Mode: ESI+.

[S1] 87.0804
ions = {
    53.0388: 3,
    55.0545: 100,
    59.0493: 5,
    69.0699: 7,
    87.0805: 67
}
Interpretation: Ion C5H11O+, likely [M+H]+ of C5H10O; structure open. Class: Organooxygen compounds. Observed at 8.0 min.
Ranked candidates for C5H10O [M+H]+: Pentanal, CCCCC=O, p=0.06; 2-Pentanone, CCCC(C)=O, p=0.05; Isovaleraldehyde, CC(C)CC=O, p=0.05; none of these, p=0.84

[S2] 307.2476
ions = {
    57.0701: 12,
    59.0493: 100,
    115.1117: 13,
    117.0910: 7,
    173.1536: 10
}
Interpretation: Ion C16H35O5+, likely [M+H]+ of C16H34O5; structure open. Class: Organooxygen compounds. Observed at 8.0 min.
Ranked candidates for C16H34O5 [M+H]+: CCCCOCC(C)OCC(C)OCC(C)OCC(C)O, p=0.30; 3-[3-[3-(3-butoxypropoxy)propoxy]propoxy]propan-1-ol, CCCCOCCCOCCCOCCCOCCCO, p=0.24; 2-[2-[2-(2-butoxypropoxy)propoxy]propoxy]propan-1-ol, CCCCOC(C)COC(C)COC(C)COC(C)CO, p=0.05; none of these, p=0.41

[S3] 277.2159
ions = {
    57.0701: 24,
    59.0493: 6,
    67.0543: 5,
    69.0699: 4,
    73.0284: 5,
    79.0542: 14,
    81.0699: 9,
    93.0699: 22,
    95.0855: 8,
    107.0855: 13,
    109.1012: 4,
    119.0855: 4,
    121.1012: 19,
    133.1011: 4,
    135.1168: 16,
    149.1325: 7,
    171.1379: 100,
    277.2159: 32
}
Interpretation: Ion formula C18H29O2+; adduct and structure open. Observed at 8.0 min.

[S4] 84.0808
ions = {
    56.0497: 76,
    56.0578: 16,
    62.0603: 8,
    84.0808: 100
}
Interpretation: Ion C5H10N+, likely [M+H]+ of C5H9N; structure open. Observed at 8.0 min.
Ranked candidates for C5H9N [M+H]+: Pentanenitrile, CCCCC#N, p=0.33; 2-Methylbutyronitrile, CCC(C)C#N, p=0.06; none of these, p=0.61

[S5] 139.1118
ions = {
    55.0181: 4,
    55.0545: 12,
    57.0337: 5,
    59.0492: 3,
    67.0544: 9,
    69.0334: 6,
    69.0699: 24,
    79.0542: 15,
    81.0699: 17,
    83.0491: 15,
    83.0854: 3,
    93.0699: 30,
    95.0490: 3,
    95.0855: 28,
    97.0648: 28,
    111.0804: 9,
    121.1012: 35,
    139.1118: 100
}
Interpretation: Ion formula C9H15O+; adduct and structure open. Observed at 8.0 min.

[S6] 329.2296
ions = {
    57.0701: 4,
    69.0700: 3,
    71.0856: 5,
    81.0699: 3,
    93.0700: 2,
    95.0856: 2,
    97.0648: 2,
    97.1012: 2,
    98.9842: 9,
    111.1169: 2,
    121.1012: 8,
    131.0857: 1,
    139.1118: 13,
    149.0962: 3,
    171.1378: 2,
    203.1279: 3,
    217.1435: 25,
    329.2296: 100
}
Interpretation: Ion C16H34NaO5+, likely [M+Na]+ of C16H34O5; structure open. Class: Organooxygen compounds. This ion alone may not settle the call. Observed at 8.0 min.

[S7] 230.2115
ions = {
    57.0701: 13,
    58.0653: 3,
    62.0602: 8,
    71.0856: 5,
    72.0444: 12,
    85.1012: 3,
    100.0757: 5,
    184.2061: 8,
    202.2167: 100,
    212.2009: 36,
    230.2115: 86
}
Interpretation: Ion C13H28NO2+, likely [M+H]+ of C13H27NO2; structure open. Observed at 8.0 min.

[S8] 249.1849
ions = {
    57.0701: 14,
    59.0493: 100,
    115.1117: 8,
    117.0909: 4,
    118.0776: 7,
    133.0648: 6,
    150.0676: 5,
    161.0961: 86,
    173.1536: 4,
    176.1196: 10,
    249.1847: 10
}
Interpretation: Ion formula C16H25O2+; adduct and structure open. Observed at 8.0 min.

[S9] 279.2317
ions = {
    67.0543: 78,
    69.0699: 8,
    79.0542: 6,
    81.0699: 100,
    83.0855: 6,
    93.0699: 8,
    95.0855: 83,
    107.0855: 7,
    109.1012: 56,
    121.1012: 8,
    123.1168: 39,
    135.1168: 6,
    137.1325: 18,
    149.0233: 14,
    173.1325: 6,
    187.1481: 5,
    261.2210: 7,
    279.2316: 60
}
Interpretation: Ion formula C18H31O2+; adduct and structure open. Class: Fatty Acyls. Observed at 8.0 min.

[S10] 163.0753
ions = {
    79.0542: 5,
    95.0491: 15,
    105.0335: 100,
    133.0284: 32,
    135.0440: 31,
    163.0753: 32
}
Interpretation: Ion formula C10H11O2+; adduct and structure open. May be an in-source fragment. Observed at 8.1 min.

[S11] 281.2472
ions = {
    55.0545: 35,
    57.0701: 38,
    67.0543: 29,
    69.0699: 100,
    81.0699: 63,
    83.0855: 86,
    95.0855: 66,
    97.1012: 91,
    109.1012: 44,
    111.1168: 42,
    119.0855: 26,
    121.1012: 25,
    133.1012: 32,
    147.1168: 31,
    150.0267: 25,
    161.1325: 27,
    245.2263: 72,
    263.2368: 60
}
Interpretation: Ion formula C18H33O2+; adduct and structure open. Class: Fatty Acyls. Observed at 8.1 min.

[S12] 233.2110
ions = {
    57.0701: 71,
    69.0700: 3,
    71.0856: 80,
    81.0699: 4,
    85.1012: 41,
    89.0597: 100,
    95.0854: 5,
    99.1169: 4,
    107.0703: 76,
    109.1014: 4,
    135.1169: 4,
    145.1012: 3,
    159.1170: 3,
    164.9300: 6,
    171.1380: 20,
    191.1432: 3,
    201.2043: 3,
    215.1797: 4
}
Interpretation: Ion C13H29O3+, likely [M+H]+ of C13H28O3; structure open. Class: Organooxygen compounds. Observed at 8.2 min.
Ranked candidates for C13H28O3 [M+H]+: 2-(2-nonoxyethoxy)ethanol, CCCCCCCCCOCCOCCO, p=0.33; 2-[2-(7-methyloctoxy)ethoxy]ethanol, CC(C)CCCCCCOCCOCCO, p=0.03; none of these, p=0.64

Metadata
Mass spectrometer: Q Exactive HF
Sample metadata: run type: pooled QC; method: reverse phase, positive mode, data dependent acquisition, Q Exactive HF
Data set: Komagataella phaffii metabolites RP MeOH
